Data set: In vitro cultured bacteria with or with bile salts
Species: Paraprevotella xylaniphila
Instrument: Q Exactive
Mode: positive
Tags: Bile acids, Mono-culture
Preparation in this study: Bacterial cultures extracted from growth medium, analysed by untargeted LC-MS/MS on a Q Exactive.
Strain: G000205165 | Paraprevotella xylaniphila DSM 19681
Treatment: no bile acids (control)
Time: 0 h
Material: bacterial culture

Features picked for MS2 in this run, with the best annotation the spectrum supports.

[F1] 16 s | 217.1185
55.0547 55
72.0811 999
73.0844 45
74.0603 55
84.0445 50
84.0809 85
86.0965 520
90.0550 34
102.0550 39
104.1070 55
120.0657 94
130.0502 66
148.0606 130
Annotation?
Ion C9H17N2O4+, likely [M+H]+ of C9H16N2O4; structure open. Class: Carboxylic acids and derivatives. Confidence 0.98.
Peaks: m/z 55.0547 C4H7+; m/z 72.0811 C4H10N+; m/z 74.0603 C3H8NO+; m/z 84.0445 C4H6NO+; m/z 84.0809 C5H10N+; m/z 86.0965 C5H12N+; m/z 104.1070 C5H14NO+; m/z 120.0657 C4H10NO3+ (loss of C5H7NO); m/z 130.0502 C5H8NO3+ (loss of C4H9NO); m/z 148.0606 C5H10NO4+ (loss of C4H7N)

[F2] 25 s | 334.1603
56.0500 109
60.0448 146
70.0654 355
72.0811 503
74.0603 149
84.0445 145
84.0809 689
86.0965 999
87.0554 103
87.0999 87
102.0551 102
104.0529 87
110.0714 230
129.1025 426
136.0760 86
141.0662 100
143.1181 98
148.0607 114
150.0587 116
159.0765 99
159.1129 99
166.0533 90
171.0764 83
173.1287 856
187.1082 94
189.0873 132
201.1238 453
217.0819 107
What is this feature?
Ion C13H24N3O7+, likely [M+H]+ of C13H23N3O7; structure open. Confidence 0.95.
Peaks: m/z 56.0500 C3H6N+; m/z 60.0448 C2H6NO+; m/z 70.0654 C4H8N+; m/z 72.0811 C4H10N+; m/z 74.0603 C3H8NO+; m/z 84.0445 C4H6NO+; m/z 84.0809 C5H10N+; m/z 86.0965 C5H12N+; m/z 87.0554 C3H7N2O+; m/z 102.0551 C4H8NO2+; m/z 110.0714 C5H8N3+; m/z 129.1025 C6H13N2O+; m/z 136.0760 C8H10NO+; m/z 141.0662 C6H9N2O2+; m/z 143.1181 C7H15N2O+; m/z 148.0607 C5H10NO4+; m/z 159.0765 C6H11N2O3+; m/z 159.1129 C7H15N2O2+; m/z 171.0764 C7H11N2O3+; m/z 173.1287 C8H17N2O2+; m/z 187.1082 C8H15N2O3+; m/z 189.0873 C7H13N2O4+; m/z 201.1238 C9H17N2O3+; m/z 217.0819 C8H13N2O5+

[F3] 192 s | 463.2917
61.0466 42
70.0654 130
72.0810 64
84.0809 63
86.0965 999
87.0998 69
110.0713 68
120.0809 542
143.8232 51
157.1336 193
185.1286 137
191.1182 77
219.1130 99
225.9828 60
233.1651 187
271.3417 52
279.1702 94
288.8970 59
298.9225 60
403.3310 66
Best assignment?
Ion C24H39N4O5+, likely [M+H]+ of C24H38N4O5; structure open. Class: Polypeptides. Confidence 0.96.
Peaks: m/z 70.0654 C4H8N+; m/z 72.0810 C4H10N+; m/z 84.0809 C5H10N+; m/z 86.0965 C5H12N+; m/z 110.0713 C5H8N3+; m/z 120.0809 C8H10N+; m/z 157.1336 C8H17N2O+; m/z 185.1286 C9H17N2O2+; m/z 191.1182 C11H15N2O+; m/z 219.1130 C12H15N2O2+; m/z 233.1651 C14H21N2O+; m/z 279.1702 C15H23N2O3+

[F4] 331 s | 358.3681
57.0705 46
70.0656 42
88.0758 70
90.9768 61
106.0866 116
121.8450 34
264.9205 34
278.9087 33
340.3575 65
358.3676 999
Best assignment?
Composition C22H48NO2+; not identified further. Confidence 1.00.
Peaks: m/z 57.0705 C4H9+; m/z 70.0656 C4H8N+; m/z 88.0758 C4H10NO+; m/z 106.0866 C4H12NO2+; m/z 340.3575 C22H46NO+ (loss of H2O); m/z 358.3676 C22H48NO2+ precursor
Chance of each structure for C22H47NO2 [M+H]+: Stearyldiethanolamine, CCCCCCCCCCCCCCCCCCN(CCO)CCO 0.20; something else 0.80

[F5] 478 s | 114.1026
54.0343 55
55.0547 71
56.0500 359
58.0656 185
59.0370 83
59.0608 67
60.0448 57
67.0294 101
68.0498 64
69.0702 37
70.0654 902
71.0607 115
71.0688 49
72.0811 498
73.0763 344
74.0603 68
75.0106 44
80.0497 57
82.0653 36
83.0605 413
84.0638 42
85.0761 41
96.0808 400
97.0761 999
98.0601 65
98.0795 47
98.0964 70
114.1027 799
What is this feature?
Composition C5H12N3+; not identified further. Confidence 1.00.
Peaks: m/z 54.0343 C3H4N+ (loss of C2H8N2); m/z 55.0547 C4H7+ (loss of CH5N3); m/z 56.0500 C3H6N+ (loss of C2H6N2); m/z 58.0656 C3H8N+ (loss of C2H4N2); m/z 59.0608 C2H7N2+ (loss of C3H5N); m/z 68.0498 C4H6N+ (loss of CH6N2); m/z 70.0654 C4H8N+ (loss of CH4N2); m/z 71.0607 C3H7N2+ (loss of C2H5N); m/z 72.0811 C4H10N+ (loss of CH2N2); m/z 73.0763 C3H9N2+ (loss of C2H3N); m/z 83.0605 C4H7N2+ (loss of CH5N); m/z 85.0761 C4H9N2+ (loss of CH3N); m/z 97.0761 C5H9N2+ (loss of NH3); m/z 114.1027 C5H12N3+ precursor
